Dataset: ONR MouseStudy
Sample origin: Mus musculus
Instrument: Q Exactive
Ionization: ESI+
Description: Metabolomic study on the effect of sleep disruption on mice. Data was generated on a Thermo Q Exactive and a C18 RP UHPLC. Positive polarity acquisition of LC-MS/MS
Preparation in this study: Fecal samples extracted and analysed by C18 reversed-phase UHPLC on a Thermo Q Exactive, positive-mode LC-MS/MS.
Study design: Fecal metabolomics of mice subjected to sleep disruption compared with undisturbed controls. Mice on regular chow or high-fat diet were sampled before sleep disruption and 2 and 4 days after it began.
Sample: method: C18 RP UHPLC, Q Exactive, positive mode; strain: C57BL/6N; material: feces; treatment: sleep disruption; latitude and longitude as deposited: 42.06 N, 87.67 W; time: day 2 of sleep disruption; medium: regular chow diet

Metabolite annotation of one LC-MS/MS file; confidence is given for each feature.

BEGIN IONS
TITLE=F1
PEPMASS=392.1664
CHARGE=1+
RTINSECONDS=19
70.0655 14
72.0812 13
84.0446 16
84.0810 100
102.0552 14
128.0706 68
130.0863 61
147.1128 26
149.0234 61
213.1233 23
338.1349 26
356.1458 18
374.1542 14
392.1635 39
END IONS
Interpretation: C15H26N3O9+; most likely C15H25N3O9 as [M+H]+. No structure assigned. Confidence 0.96.
Assigned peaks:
- 392.1635 C15H26N3O9+ precursor
- 374.1542 C15H24N3O8+ loss of H2O
- 356.1458 C15H22N3O7+ loss of 2 H2O
- 338.1349 C15H20N3O6+ loss of 3 H2O
- 213.1233 C10H17N2O3+ loss of C5H9NO6
- 149.0234 C8H5O3+
- 147.1128 C6H15N2O2+
- 130.0863 C6H12NO2+
- 128.0706 C6H10NO2+
- 102.0552 C4H8NO2+
- 84.0810 C5H10N+
- 84.0446 C4H6NO+
- 72.0812 C4H10N+
- 70.0655 C4H8N+

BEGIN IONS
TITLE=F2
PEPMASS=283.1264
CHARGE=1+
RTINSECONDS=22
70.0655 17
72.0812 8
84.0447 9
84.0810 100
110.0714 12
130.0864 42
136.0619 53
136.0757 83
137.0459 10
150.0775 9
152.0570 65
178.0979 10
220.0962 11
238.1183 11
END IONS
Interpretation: The ion is C11H20N2NaO5+. This ion alone may not settle the call. Confidence 0.92.
Assigned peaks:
- 136.0757 C8H10NO+ loss of C3H10NNaO4
- 130.0864 C6H12NO2+ loss of C5H8NNaO3
- 84.0810 C5H10N+ loss of C6H10NNaO5
- 84.0447 C4H6NO+ loss of C7H14NNaO4
- 72.0812 C4H10N+
- 70.0655 C4H8N+

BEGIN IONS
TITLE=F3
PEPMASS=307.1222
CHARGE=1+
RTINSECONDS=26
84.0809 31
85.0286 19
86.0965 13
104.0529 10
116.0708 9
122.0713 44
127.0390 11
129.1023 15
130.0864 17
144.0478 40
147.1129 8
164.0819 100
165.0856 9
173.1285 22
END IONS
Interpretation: C14H19N4O2S+; most likely C14H19N4O2S as [M]+. No structure assigned. Confidence 0.91.
Possible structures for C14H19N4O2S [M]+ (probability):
- 0.20 CC(=O)Nc1nc(C)ncc1C[n+]1csc(CCO)c1C (in silico)
- 0.07 CC(=O)OCCc1sc[n+](Cc2cnc(C)nc2N)c1C
- 0.73 not listed
Assigned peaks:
- 164.0819 C8H10N3O+ loss of C6H9NOS
- 147.1129 C6H15N2O2+ loss of C8H4N2S
- 144.0478 C6H10NOS+ loss of C8H9N3O
- 130.0864 C6H12NO2+ loss of C8H7N3S
- 129.1023 C6H13N2O+ loss of C8H6N2OS
- 122.0713 C6H8N3+ loss of C8H11NO2S
- 116.0708 C5H10NO2+ loss of C9H9N3S
- 104.0529 C4H10NS+
- 86.0965 C5H12N+
- 85.0286 C4H5O2+
- 84.0809 C5H10N+
